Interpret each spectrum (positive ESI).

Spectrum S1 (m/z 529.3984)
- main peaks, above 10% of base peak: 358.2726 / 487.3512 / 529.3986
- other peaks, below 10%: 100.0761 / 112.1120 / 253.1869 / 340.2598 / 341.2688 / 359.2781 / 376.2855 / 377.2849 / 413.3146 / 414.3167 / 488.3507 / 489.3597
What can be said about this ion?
Best structure, with high confidence: Rocuronium, C=CC[N+]1(C2CC3C4CCC5CC(O)C(N6CCOCC6)CC5(C)C4CCC3(C)C2OC(C)=O)CCCC1 (C32H53N2O4, [M]+). Likely class: Steroids and steroid derivatives. Confidence 0.93. Observed at 3.8 min.
Annotated peaks: m/z 100.0761 C5H10NO+ methylene-morpholinium; m/z 112.1120 C7H14N+; m/z 341.2688 C20H37O4+; m/z 358.2726 C23H36NO2+; m/z 376.2855 C23H38NO3+; m/z 413.3146 C26H41N2O2+; m/z 414.3167 C30H40N+; m/z 487.3512 C29H47N2O4+ (C3H6 lost); m/z 529.3986 C32H53N2O4+ (precursor)
Ranked candidates for C32H53N2O4 [M]+: Rocuronium, C=CC[N+]1(C2CC3C4CCC5CC(O)C(N6CCOCC6)CC5(C)C4CCC3(C)C2OC(C)=O)CCCC1 0.93; none of these 0.07

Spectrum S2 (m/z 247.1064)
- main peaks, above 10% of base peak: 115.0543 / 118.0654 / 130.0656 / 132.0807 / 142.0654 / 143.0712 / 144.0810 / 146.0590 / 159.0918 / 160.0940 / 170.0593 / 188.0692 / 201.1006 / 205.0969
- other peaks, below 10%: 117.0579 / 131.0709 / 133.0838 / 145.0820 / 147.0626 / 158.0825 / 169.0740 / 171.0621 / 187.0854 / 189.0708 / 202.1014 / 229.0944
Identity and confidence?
Level 2: N-Acetyltryptophan | C13H14N2O3 | [M+H]+ | c1ccc2[nH]cc(CC(NC(C)=O)C(=O)O)c2c1. (Organic acids and derivatives / Carboxylic acids and derivatives). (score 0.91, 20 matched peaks). Observed at 3.9 min.
Annotated peaks: m/z 115.0543 C9H7+; m/z 118.0654 C8H8N+; m/z 130.0656 C9H8N+ indolylmethyl (quinolinium); m/z 132.0807 C9H10N+; m/z 142.0654 C10H8N+; m/z 144.0810 C10H10N+; m/z 146.0590 C9H8NO+; m/z 159.0918 C10H11N2+ tryptophan immonium; m/z 170.0593 C11H8NO+ (C2H7NO2 lost); m/z 187.0854 C11H11N2O+ (C2H4O2 lost); m/z 188.0692 C11H10NO2+ (C2H5NO lost); m/z 201.1006 C12H13N2O+ (CH2O2 lost); m/z 205.0969 C11H13N2O2+ (C2H2O lost)

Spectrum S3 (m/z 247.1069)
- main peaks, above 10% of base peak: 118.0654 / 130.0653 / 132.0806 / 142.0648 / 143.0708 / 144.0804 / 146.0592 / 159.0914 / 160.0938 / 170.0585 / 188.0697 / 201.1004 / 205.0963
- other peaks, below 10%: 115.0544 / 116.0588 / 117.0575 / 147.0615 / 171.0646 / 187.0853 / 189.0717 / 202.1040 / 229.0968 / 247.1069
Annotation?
[M+H]+, C13H14N2O3, CC(=O)NC(Cc1c[nH]c2ccccc12)C(=O)O, N-Acetyltryptophan [level 2]. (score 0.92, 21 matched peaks). Observed at 4.0 min.
Annotated peaks: m/z 115.0544 C9H7+; m/z 118.0654 C8H8N+; m/z 130.0653 C9H8N+ indolylmethyl (quinolinium); m/z 132.0806 C9H10N+; m/z 142.0648 C10H8N+; m/z 143.0708 C7H11O3+; m/z 144.0804 C10H10N+; m/z 146.0592 C9H8NO+; m/z 159.0914 C10H11N2+ tryptophan immonium; m/z 170.0585 C11H8NO+ (C2H7NO2 lost); m/z 187.0853 C11H11N2O+ (C2H4O2 lost); m/z 188.0697 C11H10NO2+ (C2H5NO lost); m/z 201.1004 C12H13N2O+ (CH2O2 lost); m/z 205.0963 C11H13N2O2+ (C2H2O lost); m/z 229.0968 C13H13N2O2+ (H2O lost); m/z 247.1069 C13H15N2O3+ (precursor)

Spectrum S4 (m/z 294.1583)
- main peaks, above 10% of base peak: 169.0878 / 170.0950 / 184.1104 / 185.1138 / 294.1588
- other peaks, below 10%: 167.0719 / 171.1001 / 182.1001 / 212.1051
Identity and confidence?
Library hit: ondansetron; C18H19N3O; [M+H]+; C(C1CCc2c(c3ccccc3n2C)C1=O)n1ccnc1C. Belongs to Organoheterocyclic compounds / Indoles and derivatives. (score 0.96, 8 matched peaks). Observed at 4.1 min.
Annotated peaks: m/z 170.0950 C12H12N+; m/z 184.1104 C13H14N+; m/z 212.1051 C14H14NO+ (C4H6N2 lost); m/z 294.1588 C18H20N3O+ (precursor)

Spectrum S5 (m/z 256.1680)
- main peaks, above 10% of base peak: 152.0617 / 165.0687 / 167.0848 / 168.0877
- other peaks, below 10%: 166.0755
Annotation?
The ion is C17H22NO+. Likely class: Benzene and substituted derivatives. Confidence 1.00. Observed at 4.9 min.
Annotated peaks: m/z 167.0848 C13H11+ (C4H11NO lost)

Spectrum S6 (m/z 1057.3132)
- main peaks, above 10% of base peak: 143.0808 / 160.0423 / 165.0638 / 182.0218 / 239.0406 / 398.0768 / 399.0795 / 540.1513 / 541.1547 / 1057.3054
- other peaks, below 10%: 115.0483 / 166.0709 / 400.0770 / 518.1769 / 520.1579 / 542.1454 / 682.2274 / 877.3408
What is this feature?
The ion is C46H54N10NaO14S2+. Likely class: Carboxylic acids and derivatives. Confidence 0.95. Observed at 5.0 min.
Annotated peaks: m/z 143.0808 C6H11N2O2+; m/z 160.0423 C6H10NO2S+; m/z 1057.3054 C46H54N10NaO14S2+ (precursor)

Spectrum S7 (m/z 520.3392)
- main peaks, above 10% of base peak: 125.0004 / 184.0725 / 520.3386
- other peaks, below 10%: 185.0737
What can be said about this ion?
Lipid: LPC 18:2 (C26H50NO7P, [M+H]+). Observed at 7.4 min.

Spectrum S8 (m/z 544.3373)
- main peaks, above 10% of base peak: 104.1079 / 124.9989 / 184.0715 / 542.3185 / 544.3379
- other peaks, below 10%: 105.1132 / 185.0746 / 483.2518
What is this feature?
Fragments are those of a lysophosphatidylcholine. Mass fits LPC 20:4, C28H50NO7P, as [M+H]+. Observed at 7.5 min.
Annotated peaks: m/z 104.1079 C5H14NO+; m/z 544.3379 C28H51NO7P+ (precursor)

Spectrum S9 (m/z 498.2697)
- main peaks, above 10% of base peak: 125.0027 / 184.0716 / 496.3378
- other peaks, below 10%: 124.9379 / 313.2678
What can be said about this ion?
Not annotated. Observed at 7.6 min.

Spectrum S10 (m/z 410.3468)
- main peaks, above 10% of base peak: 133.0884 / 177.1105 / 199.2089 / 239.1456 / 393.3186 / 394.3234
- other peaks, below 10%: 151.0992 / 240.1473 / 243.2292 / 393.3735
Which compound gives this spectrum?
Ion C21H48NO6+, likely [M+NH4]+ of C21H44O6; structure open. Likely class: Organooxygen compounds. Confidence 0.98. Observed at 8.4 min.
Annotated peaks: m/z 393.3186 C21H45O6+ (NH3 lost)
Ranked candidates for C21H44O6 [M+NH4]+: 2-[2-[2-[2-(2-undecoxyethoxy)ethoxy]ethoxy]ethoxy]ethanol, CCCCCCCCCCCOCCOCCOCCOCCOCCO 0.45; CC(C)CCCCCCCCOCCOCCOCCOCCOCCO 0.09; CCC(C)CCCCCCCOCCOCCOCCOCCOCCO 0.07; CCCCCCCC(C)CCOCCOCCOCCOCCOCCO 0.04; none of these 0.35

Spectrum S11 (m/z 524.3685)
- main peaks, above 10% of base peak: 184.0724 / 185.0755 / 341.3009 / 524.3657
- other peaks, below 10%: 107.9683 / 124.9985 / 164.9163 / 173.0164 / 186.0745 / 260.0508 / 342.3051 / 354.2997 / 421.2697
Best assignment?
The ion is C26H55NO7P+. Likely class: Glycerophospholipids. Confidence 1.00. Observed at 8.4 min.
Annotated peaks: m/z 354.2997 C21H40NO3+; m/z 421.2697 C21H42O6P+; m/z 524.3657 C26H55NO7P+ (precursor)

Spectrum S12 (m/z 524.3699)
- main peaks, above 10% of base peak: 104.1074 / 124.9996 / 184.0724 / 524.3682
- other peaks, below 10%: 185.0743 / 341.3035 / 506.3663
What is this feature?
[M+H]+ of LPC 18:0, C26H54NO7P (rule-based lipid annotation). Observed at 8.6 min.
Annotated peaks: m/z 104.1074 C5H14NO+; m/z 341.3035 C21H41O3+; m/z 524.3682 C26H55NO7P+ (precursor)

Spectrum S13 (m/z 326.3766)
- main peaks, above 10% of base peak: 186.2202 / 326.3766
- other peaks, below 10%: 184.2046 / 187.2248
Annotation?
Didecyl-dimethylammonium, CCCCCCCCCC[N+](C)(C)CCCCCCCCCC or a close isomer (C22H48N, [M]+). Likely class: Organonitrogen compounds. Confidence 0.96. Observed at 9.0 min.
Annotated peaks: m/z 184.2046 C12H26N+; m/z 186.2202 C12H28N+; m/z 326.3766 C22H48N+ (precursor)
Ranked candidates for C22H48N [M]+: Didecyl-dimethylammonium, CCCCCCCCCC[N+](C)(C)CCCCCCCCCC 0.96; none of these 0.04

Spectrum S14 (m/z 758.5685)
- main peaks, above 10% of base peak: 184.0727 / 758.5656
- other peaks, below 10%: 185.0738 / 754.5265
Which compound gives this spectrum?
Level 3: PC 34:2 | C42H80NO8P | [M+H]+. Observed at 9.1 min.

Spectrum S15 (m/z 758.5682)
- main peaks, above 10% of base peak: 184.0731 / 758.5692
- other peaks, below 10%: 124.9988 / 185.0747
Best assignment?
phosphatidylcholine; PC 34:2; C42H80NO8P; [M+H]+. Observed at 9.7 min.

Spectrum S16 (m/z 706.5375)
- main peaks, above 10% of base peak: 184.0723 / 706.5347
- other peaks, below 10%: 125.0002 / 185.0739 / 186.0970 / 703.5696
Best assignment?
Lipid: PC 30:0 (C38H76NO8P, [M+H]+). Only the total of carbons and double bonds is known. Observed at 9.8 min.

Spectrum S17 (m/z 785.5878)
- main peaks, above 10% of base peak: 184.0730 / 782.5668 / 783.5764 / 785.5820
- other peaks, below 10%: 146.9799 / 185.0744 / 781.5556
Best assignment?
Unknown. Observed at 10.0 min.

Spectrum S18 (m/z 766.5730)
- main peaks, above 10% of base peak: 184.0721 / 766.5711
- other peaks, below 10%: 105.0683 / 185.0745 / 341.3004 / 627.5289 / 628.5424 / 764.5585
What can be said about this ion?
The ion is C44H81NO7P+. Likely class: Glycerophospholipids. Confidence 1.00. Observed at 10.1 min.
Annotated peaks: m/z 105.0683 C8H9+; m/z 628.5424 C37H75NO4P+; m/z 766.5711 C44H81NO7P+ (precursor)

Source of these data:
Organism: Homo sapiens
Instrument: maXis
Preparation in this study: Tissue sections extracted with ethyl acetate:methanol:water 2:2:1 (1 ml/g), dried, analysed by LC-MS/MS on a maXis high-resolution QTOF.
Clinical group: cystic fibrosis
Extract: ethyl acetate:methanol:water 2:2:1
Material: lung tissue
Title: Cystic Fibrosis Human lung tissue
Accession: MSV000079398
